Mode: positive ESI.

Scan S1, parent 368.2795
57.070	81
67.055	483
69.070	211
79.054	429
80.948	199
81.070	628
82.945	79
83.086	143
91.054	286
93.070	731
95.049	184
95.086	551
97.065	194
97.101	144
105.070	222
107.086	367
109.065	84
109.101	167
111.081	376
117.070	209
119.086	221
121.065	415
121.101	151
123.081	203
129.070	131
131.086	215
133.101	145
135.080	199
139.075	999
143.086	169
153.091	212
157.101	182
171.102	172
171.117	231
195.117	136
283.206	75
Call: Ion C21H38NO4+, likely [M+NH4]+ of C21H34O4; structure open. Confidence 0.83. RT = 4.8 min.
Peak formulas, by exact mass: 283.206 = C20H27O+ (CH11NO3 lost) | 195.117 = C15H15+ | 171.117 = C13H15+ | 171.102 = C9H15O3+ | 157.101 = C12H13+ | 153.091 = C9H13O2+ | 143.086 = C11H11+ | 139.075 = C8H11O2+ | 135.080 = C9H11O+ | 133.101 = C10H13+ | 131.086 = C10H11+ | 129.070 = C10H9+ | 123.081 = C8H11O+ | 121.101 = C9H13+ | 121.065 = C8H9O+ | 119.086 = C9H11+ | 117.070 = C9H9+ | 111.081 = C7H11O+ | 109.101 = C8H13+ | 109.065 = C7H9O+ | 107.086 = C8H11+ | 105.070 = C8H9+ | 97.101 = C7H13+ | 97.065 = C6H9O+ | 95.086 = C7H11+ | 95.049 = C6H7O+ | 93.070 = C7H9+ | 91.054 = C7H7+ | 83.086 = C6H11+ | 81.070 = C6H9+ | 79.054 = C6H7+ | 69.070 = C5H9+ | 67.055 = C5H7+ | 57.070 = C4H9+

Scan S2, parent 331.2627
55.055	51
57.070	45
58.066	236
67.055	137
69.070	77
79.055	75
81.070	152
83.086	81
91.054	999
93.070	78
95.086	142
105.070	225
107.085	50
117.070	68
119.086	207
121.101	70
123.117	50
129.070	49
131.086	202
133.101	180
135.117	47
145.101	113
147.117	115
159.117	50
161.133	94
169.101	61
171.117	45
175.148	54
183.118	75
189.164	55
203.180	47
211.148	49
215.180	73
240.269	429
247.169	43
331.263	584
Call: Composition C22H35O2+; not identified further. Confidence 1.00. RT = 4.8 min.
Peak formulas, by exact mass: 331.263 = C22H35O2+ precursor | 247.169 = C16H23O2+ (C6H12 lost) | 215.180 = C16H23+ | 203.180 = C15H23+ | 189.164 = C14H21+ | 175.148 = C13H19+ | 171.117 = C13H15+ | 169.101 = C13H13+ | 161.133 = C12H17+ | 159.117 = C12H15+ | 147.117 = C11H15+ | 145.101 = C11H13+ | 135.117 = C10H15+ | 133.101 = C10H13+ | 131.086 = C10H11+ | 129.070 = C10H9+ | 123.117 = C9H15+ | 121.101 = C9H13+ | 119.086 = C9H11+ | 117.070 = C9H9+ | 107.085 = C8H11+ | 105.070 = C8H9+ | 95.086 = C7H11+ | 93.070 = C7H9+ | 91.054 = C7H7+ | 83.086 = C6H11+ | 81.070 = C6H9+ | 79.055 = C6H7+ | 69.070 = C5H9+ | 67.055 = C5H7+ | 57.070 = C4H9+ | 55.055 = C4H7+

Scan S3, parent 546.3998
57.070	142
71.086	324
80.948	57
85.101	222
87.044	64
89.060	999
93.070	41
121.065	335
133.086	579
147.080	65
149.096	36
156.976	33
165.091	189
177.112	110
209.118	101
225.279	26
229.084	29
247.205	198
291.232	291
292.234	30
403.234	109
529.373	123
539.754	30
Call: Level 3: related to the [M+NH4]+ ion of Nonoxynol-9, CCCCCCCCCc1ccc(OCCOCCOCCOCCOCCOCCOCCOCCOCCO)cc1, with -C4H8O2 (-88.0524 Da). 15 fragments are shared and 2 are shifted. So [M+NH4]+ of C29H52O8. Treat the relationship as a lead only. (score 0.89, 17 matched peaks). RT = 4.8 min.
Peak formulas, by exact mass: 529.373 = C29H53O8+ (NH3 lost) | 403.234 = C20H35O8+ | 291.232 = C19H31O2+ | 247.205 = C17H27O+ | 209.118 = C12H17O3+ | 165.091 = C10H13O2+ | 149.096 = C10H13O+ | 147.080 = C10H11O+ | 121.065 = C8H9O+ | 93.070 = C7H9+ | 87.044 = C4H7O2+ | 85.101 = C6H13+ | 71.086 = C5H11+ | 57.070 = C4H9+

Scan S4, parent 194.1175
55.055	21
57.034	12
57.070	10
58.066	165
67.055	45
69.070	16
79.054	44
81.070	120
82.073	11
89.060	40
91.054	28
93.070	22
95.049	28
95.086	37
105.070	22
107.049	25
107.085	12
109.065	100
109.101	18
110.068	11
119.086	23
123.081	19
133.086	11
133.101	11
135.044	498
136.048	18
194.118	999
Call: Composition C11H16NO2+; not identified further. Confidence 1.00. RT = 4.8 min.
Peak formulas, by exact mass: 194.118 = C11H16NO2+ precursor | 135.044 = C8H7O2+ (C3H9N lost) | 119.086 = C9H11+ (C2H5NO2 lost) | 109.065 = C7H9O+ (C4H7NO lost) | 107.049 = C7H7O+ (C4H9NO lost) | 105.070 = C8H9+ (C3H7NO2 lost) | 95.086 = C7H11+ (C4H5NO2 lost) | 95.049 = C6H7O+ (C5H9NO lost) | 93.070 = C7H9+ | 91.054 = C7H7+ | 81.070 = C6H9+ | 79.054 = C6H7+ | 67.055 = C5H7+ | 58.066 = C3H8N+ | 55.055 = C4H7+
Possible structures for C11H16NO2 [M]+ (probability): (4-carboxyphenyl)methyl-trimethylazanium, C[N+](C)(C)Cc1ccc(C(=O)O)cc1, p=0.30 | something else, p=0.70

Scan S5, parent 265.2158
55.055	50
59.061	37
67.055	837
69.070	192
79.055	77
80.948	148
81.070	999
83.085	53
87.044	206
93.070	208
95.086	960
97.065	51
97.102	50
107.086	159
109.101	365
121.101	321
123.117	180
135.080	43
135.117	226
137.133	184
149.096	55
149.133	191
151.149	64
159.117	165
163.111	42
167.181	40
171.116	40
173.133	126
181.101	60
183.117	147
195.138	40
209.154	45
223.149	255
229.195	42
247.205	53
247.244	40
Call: Composition C17H29O2+; not identified further. Confidence 1.00. RT = 4.8 min.
Peak formulas, by exact mass: 247.205 = C17H27O+ (H2O lost) | 229.195 = C17H25+ (2 H2O lost) | 209.154 = C13H21O2+ (C4H8 lost) | 167.181 = C12H23+ (C5H6O2 lost) | 163.111 = C11H15O+ | 151.149 = C11H19+ | 149.133 = C11H17+ | 149.096 = C10H13O+ | 137.133 = C10H17+ | 135.117 = C10H15+ | 135.080 = C9H11O+ | 123.117 = C9H15+ | 121.101 = C9H13+ | 109.101 = C8H13+ | 107.086 = C8H11+ | 97.102 = C7H13+ | 97.065 = C6H9O+ | 95.086 = C7H11+ | 93.070 = C7H9+ | 87.044 = C4H7O2+ | 83.085 = C6H11+ | 81.070 = C6H9+ | 79.055 = C6H7+ | 69.070 = C5H9+ | 67.055 = C5H7+ | 55.055 = C4H7+

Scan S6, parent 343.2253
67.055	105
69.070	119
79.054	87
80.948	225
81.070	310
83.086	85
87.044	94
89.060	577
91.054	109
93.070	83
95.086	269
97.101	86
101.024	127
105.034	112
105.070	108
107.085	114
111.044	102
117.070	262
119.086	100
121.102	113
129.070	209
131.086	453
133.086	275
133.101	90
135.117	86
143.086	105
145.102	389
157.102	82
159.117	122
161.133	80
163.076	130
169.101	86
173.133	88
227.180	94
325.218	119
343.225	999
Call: Composition C22H31O3+; not identified further. Confidence 1.00. RT = 4.8 min.
Peak formulas, by exact mass: 343.225 = C22H31O3+ precursor | 325.218 = C22H29O2+ (H2O lost) | 227.180 = C17H23+ | 173.133 = C13H17+ | 169.101 = C13H13+ | 163.076 = C10H11O2+ | 161.133 = C12H17+ | 159.117 = C12H15+ | 157.102 = C12H13+ | 145.102 = C11H13+ | 143.086 = C11H11+ | 135.117 = C10H15+ | 133.101 = C10H13+ | 131.086 = C10H11+ | 129.070 = C10H9+ | 121.102 = C9H13+ | 119.086 = C9H11+ | 117.070 = C9H9+ | 111.044 = C6H7O2+ | 107.085 = C8H11+ | 105.070 = C8H9+ | 105.034 = C7H5O+ | 101.024 = C4H5O3+ | 97.101 = C7H13+ | 95.086 = C7H11+ | 93.070 = C7H9+ | 91.054 = C7H7+ | 87.044 = C4H7O2+ | 83.086 = C6H11+ | 81.070 = C6H9+ | 79.054 = C6H7+ | 69.070 = C5H9+ | 67.055 = C5H7+

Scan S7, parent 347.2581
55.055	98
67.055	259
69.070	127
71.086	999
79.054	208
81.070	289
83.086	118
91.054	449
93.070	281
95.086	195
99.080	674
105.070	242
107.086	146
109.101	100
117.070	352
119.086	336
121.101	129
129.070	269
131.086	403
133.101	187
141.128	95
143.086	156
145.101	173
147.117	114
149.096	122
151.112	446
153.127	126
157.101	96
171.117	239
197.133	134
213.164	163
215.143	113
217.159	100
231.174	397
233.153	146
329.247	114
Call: Composition C22H35O3+; not identified further. Confidence 1.00. RT = 4.9 min.
Peak formulas, by exact mass: 329.247 = C22H33O2+ (H2O lost) | 233.153 = C15H21O2+ | 231.174 = C16H23O+ | 217.159 = C15H21O+ | 215.143 = C15H19O+ | 213.164 = C16H21+ | 171.117 = C13H15+ | 157.101 = C12H13+ | 153.127 = C10H17O+ | 151.112 = C10H15O+ | 149.096 = C10H13O+ | 147.117 = C11H15+ | 145.101 = C11H13+ | 143.086 = C11H11+ | 141.128 = C9H17O+ | 133.101 = C10H13+ | 131.086 = C10H11+ | 129.070 = C10H9+ | 121.101 = C9H13+ | 119.086 = C9H11+ | 117.070 = C9H9+ | 109.101 = C8H13+ | 107.086 = C8H11+ | 105.070 = C8H9+ | 99.080 = C6H11O+ | 95.086 = C7H11+ | 93.070 = C7H9+ | 91.054 = C7H7+ | 83.086 = C6H11+ | 81.070 = C6H9+ | 79.054 = C6H7+ | 71.086 = C5H11+ | 69.070 = C5H9+ | 67.055 = C5H7+ | 55.055 = C4H7+

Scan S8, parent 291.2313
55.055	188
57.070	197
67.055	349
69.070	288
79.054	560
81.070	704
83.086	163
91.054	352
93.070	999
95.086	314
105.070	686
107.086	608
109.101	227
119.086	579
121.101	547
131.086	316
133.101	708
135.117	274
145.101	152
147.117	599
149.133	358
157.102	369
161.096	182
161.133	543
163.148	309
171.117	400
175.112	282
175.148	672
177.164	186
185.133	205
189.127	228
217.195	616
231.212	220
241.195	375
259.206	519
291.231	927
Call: Composition C19H31O2+; not identified further. Confidence 1.00. RT = 4.9 min.
Peak formulas, by exact mass: 291.231 = C19H31O2+ precursor | 259.206 = C18H27O+ (CH4O lost) | 241.195 = C18H25+ (CH6O2 lost) | 231.212 = C17H27+ (C2H4O2 lost) | 217.195 = C16H25+ (C3H6O2 lost) | 189.127 = C13H17O+ | 177.164 = C13H21+ | 175.148 = C13H19+ | 175.112 = C12H15O+ | 163.148 = C12H19+ | 161.133 = C12H17+ | 161.096 = C11H13O+ | 157.102 = C12H13+ | 149.133 = C11H17+ | 147.117 = C11H15+ | 145.101 = C11H13+ | 135.117 = C10H15+ | 133.101 = C10H13+ | 131.086 = C10H11+ | 121.101 = C9H13+ | 119.086 = C9H11+ | 109.101 = C8H13+ | 107.086 = C8H11+ | 105.070 = C8H9+ | 95.086 = C7H11+ | 93.070 = C7H9+ | 91.054 = C7H7+ | 83.086 = C6H11+ | 81.070 = C6H9+ | 79.054 = C6H7+ | 69.070 = C5H9+ | 67.055 = C5H7+ | 57.070 = C4H9+ | 55.055 = C4H7+

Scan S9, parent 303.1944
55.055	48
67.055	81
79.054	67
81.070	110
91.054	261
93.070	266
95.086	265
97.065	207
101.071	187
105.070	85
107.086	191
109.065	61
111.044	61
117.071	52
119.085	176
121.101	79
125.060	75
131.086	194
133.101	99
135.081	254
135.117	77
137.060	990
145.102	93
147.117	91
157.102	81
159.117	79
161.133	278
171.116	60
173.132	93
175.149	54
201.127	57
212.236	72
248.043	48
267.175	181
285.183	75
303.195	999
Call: Ion C19H27O3+, likely [M+H]+ of C19H26O3; structure open. Confidence 0.75. RT = 4.9 min.
Peak formulas, by exact mass: 303.195 = C19H27O3+ precursor | 285.183 = C19H25O2+ (H2O lost) | 267.175 = C19H23O+ (2 H2O lost) | 201.127 = C14H17O+ | 175.149 = C13H19+ | 173.132 = C13H17+ | 171.116 = C13H15+ | 161.133 = C12H17+ | 159.117 = C12H15+ | 157.102 = C12H13+ | 147.117 = C11H15+ | 145.102 = C11H13+ | 137.060 = C8H9O2+ | 135.117 = C10H15+ | 135.081 = C9H11O+ | 133.101 = C10H13+ | 131.086 = C10H11+ | 125.060 = C7H9O2+ | 121.101 = C9H13+ | 119.085 = C9H11+ | 117.071 = C9H9+ | 111.044 = C6H7O2+ | 109.065 = C7H9O+ | 107.086 = C8H11+ | 105.070 = C8H9+ | 97.065 = C6H9O+ | 95.086 = C7H11+ | 93.070 = C7H9+ | 91.054 = C7H7+ | 81.070 = C6H9+ | 79.054 = C6H7+ | 67.055 = C5H7+ | 55.055 = C4H7+

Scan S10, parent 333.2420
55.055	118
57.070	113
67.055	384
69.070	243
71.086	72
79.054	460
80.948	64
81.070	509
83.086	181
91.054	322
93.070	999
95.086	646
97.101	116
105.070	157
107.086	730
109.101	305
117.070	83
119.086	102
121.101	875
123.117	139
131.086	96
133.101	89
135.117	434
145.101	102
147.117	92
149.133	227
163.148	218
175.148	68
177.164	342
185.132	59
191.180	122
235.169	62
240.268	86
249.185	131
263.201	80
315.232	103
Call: Composition C21H33O3+; not identified further. Confidence 1.00. RT = 4.9 min.
Peak formulas, by exact mass: 315.232 = C21H31O2+ (H2O lost) | 263.201 = C17H27O2+ (C4H6O lost) | 249.185 = C16H25O2+ (C5H8O lost) | 235.169 = C15H23O2+ (C6H10O lost) | 191.180 = C14H23+ | 185.132 = C14H17+ | 177.164 = C13H21+ | 175.148 = C13H19+ | 163.148 = C12H19+ | 149.133 = C11H17+ | 147.117 = C11H15+ | 145.101 = C11H13+ | 135.117 = C10H15+ | 133.101 = C10H13+ | 131.086 = C10H11+ | 123.117 = C9H15+ | 121.101 = C9H13+ | 119.086 = C9H11+ | 117.070 = C9H9+ | 109.101 = C8H13+ | 107.086 = C8H11+ | 105.070 = C8H9+ | 97.101 = C7H13+ | 95.086 = C7H11+ | 93.070 = C7H9+ | 91.054 = C7H7+ | 83.086 = C6H11+ | 81.070 = C6H9+ | 79.054 = C6H7+ | 71.086 = C5H11+ | 69.070 = C5H9+ | 67.055 = C5H7+ | 57.070 = C4H9+ | 55.055 = C4H7+

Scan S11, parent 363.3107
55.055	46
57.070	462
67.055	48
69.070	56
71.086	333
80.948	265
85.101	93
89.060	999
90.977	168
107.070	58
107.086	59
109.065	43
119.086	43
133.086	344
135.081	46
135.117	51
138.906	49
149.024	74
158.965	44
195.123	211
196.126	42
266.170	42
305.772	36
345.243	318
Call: C20H42O5, [M+H]+: 3,6,9,12-Tetraoxatetracosan-1-ol or an isomer (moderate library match). C(CCCCCCCC)CCCOCCOCCOCCOCCO Chain, branch and double-bond positions are not determined. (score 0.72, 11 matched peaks). RT = 5.0 min.
Peak formulas, by exact mass: 195.123 = C8H19O5+ | 107.070 = C4H11O3+ | 85.101 = C6H13+ | 71.086 = C5H11+ | 69.070 = C5H9+ | 57.070 = C4H9+ | 55.055 = C4H7+

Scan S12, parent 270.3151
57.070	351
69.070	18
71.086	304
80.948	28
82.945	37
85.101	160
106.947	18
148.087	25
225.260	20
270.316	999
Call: Composition C18H40N+; not identified further. Confidence 1.00. RT = 5.0 min.
Peak formulas, by exact mass: 270.316 = C18H40N+ precursor | 85.101 = C6H13+ | 71.086 = C5H11+ | 69.070 = C5H9+ | 57.070 = C4H9+

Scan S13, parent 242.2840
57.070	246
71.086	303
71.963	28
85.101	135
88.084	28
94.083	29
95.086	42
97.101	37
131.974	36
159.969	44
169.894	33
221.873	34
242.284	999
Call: Composition C16H36N+; not identified further. Class: Organonitrogen compounds. Confidence 1.00. RT = 5.0 min.
Peak formulas, by exact mass: 242.284 = C16H36N+ precursor | 97.101 = C7H13+ | 85.101 = C6H13+ | 71.086 = C5H11+ | 57.070 = C4H9+

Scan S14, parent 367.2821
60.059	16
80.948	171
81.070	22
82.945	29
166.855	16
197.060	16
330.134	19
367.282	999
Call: Unassigned. RT = 5.0 min

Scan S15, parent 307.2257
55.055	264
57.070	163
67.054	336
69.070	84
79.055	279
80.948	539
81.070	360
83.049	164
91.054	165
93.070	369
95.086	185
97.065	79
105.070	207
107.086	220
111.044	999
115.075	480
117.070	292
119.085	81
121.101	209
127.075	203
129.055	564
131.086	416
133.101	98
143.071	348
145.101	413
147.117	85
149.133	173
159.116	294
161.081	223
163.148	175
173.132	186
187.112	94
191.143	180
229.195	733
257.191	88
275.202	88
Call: Composition C19H31O3+; not identified further. Confidence 1.00. RT = 5.1 min.
Peak formulas, by exact mass: 275.202 = C18H27O2+ (CH4O lost) | 257.191 = C18H25O+ (CH6O2 lost) | 229.195 = C17H25+ (C2H6O3 lost) | 191.143 = C13H19O+ | 173.132 = C13H17+ | 163.148 = C12H19+ | 159.116 = C12H15+ | 149.133 = C11H17+ | 147.117 = C11H15+ | 145.101 = C11H13+ | 143.071 = C7H11O3+ | 133.101 = C10H13+ | 131.086 = C10H11+ | 129.055 = C6H9O3+ | 127.075 = C7H11O2+ | 121.101 = C9H13+ | 119.085 = C9H11+ | 117.070 = C9H9+ | 115.075 = C6H11O2+ | 111.044 = C6H7O2+ | 107.086 = C8H11+ | 105.070 = C8H9+ | 97.065 = C6H9O+ | 95.086 = C7H11+ | 93.070 = C7H9+ | 91.054 = C7H7+ | 83.049 = C5H7O+ | 81.070 = C6H9+ | 79.055 = C6H7+ | 69.070 = C5H9+ | 67.054 = C5H7+ | 57.070 = C4H9+ | 55.055 = C4H7+

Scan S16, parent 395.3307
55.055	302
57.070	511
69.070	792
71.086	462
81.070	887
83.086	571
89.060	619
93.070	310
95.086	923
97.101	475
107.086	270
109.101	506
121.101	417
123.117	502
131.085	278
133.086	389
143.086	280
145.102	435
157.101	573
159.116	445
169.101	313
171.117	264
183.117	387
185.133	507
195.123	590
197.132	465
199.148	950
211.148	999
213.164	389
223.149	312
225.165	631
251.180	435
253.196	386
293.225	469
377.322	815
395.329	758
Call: Composition C28H43O+; not identified further. Confidence 1.00. RT = 5.1 min.
Peak formulas, by exact mass: 395.329 = C28H43O+ precursor | 377.322 = C28H41+ (H2O lost) | 293.225 = C22H29+ | 253.196 = C19H25+ | 251.180 = C19H23+ | 225.165 = C17H21+ | 223.149 = C17H19+ | 213.164 = C16H21+ | 211.148 = C16H19+ | 199.148 = C15H19+ | 197.132 = C15H17+ | 185.133 = C14H17+ | 183.117 = C14H15+ | 171.117 = C13H15+ | 169.101 = C13H13+ | 159.116 = C12H15+ | 157.101 = C12H13+ | 145.102 = C11H13+ | 143.086 = C11H11+ | 131.085 = C10H11+ | 123.117 = C9H15+ | 121.101 = C9H13+ | 109.101 = C8H13+ | 107.086 = C8H11+ | 97.101 = C7H13+ | 95.086 = C7H11+ | 93.070 = C7H9+ | 83.086 = C6H11+ | 81.070 = C6H9+ | 71.086 = C5H11+ | 69.070 = C5H9+ | 57.070 = C4H9+ | 55.055 = C4H7+

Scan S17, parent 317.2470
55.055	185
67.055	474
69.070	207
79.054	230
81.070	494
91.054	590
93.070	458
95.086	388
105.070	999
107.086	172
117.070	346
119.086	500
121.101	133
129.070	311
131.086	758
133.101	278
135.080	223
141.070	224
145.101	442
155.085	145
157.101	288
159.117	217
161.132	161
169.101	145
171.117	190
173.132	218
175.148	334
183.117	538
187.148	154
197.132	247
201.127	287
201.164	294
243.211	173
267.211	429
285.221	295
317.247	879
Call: Composition C21H33O2+; not identified further. Confidence 1.00. RT = 5.1 min.
Peak formulas, by exact mass: 317.247 = C21H33O2+ precursor | 285.221 = C20H29O+ (CH4O lost) | 267.211 = C20H27+ (CH6O2 lost) | 243.211 = C18H27+ (C3H6O2 lost) | 201.164 = C15H21+ | 201.127 = C14H17O+ | 187.148 = C14H19+ | 175.148 = C13H19+ | 173.132 = C13H17+ | 171.117 = C13H15+ | 169.101 = C13H13+ | 161.132 = C12H17+ | 159.117 = C12H15+ | 157.101 = C12H13+ | 155.085 = C12H11+ | 145.101 = C11H13+ | 141.070 = C11H9+ | 135.080 = C9H11O+ | 133.101 = C10H13+ | 131.086 = C10H11+ | 129.070 = C10H9+ | 121.101 = C9H13+ | 119.086 = C9H11+ | 117.070 = C9H9+ | 107.086 = C8H11+ | 105.070 = C8H9+ | 95.086 = C7H11+ | 93.070 = C7H9+ | 91.054 = C7H7+ | 81.070 = C6H9+ | 79.054 = C6H7+ | 69.070 = C5H9+ | 67.055 = C5H7+ | 55.055 = C4H7+

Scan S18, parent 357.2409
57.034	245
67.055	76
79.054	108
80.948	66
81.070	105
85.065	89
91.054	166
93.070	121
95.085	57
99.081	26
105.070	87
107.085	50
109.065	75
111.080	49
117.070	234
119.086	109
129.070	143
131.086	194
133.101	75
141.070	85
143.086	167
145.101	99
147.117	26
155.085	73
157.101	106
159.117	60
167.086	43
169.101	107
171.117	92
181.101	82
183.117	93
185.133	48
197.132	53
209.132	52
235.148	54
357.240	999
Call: Composition C23H33O3+; not identified further. Confidence 1.00. RT = 5.1 min.
Peak formulas, by exact mass: 357.240 = C23H33O3+ precursor | 209.132 = C16H17+ | 197.132 = C15H17+ | 185.133 = C14H17+ | 183.117 = C14H15+ | 181.101 = C14H13+ | 171.117 = C13H15+ | 169.101 = C13H13+ | 167.086 = C13H11+ | 159.117 = C12H15+ | 157.101 = C12H13+ | 155.085 = C12H11+ | 147.117 = C11H15+ | 145.101 = C11H13+ | 143.086 = C11H11+ | 141.070 = C11H9+ | 133.101 = C10H13+ | 131.086 = C10H11+ | 129.070 = C10H9+ | 119.086 = C9H11+ | 117.070 = C9H9+ | 111.080 = C7H11O+ | 109.065 = C7H9O+ | 107.085 = C8H11+ | 105.070 = C8H9+ | 99.081 = C6H11O+ | 95.085 = C7H11+ | 93.070 = C7H9+ | 91.054 = C7H7+ | 85.065 = C5H9O+ | 81.070 = C6H9+ | 79.054 = C6H7+ | 67.055 = C5H7+ | 57.034 = C3H5O+

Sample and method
Source given for the study: environmental samples
Acquired on: Q Exactive
Preparation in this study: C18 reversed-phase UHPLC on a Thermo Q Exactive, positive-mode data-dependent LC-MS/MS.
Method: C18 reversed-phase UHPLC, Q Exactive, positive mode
Dataset: EMP 500 Metabolomics
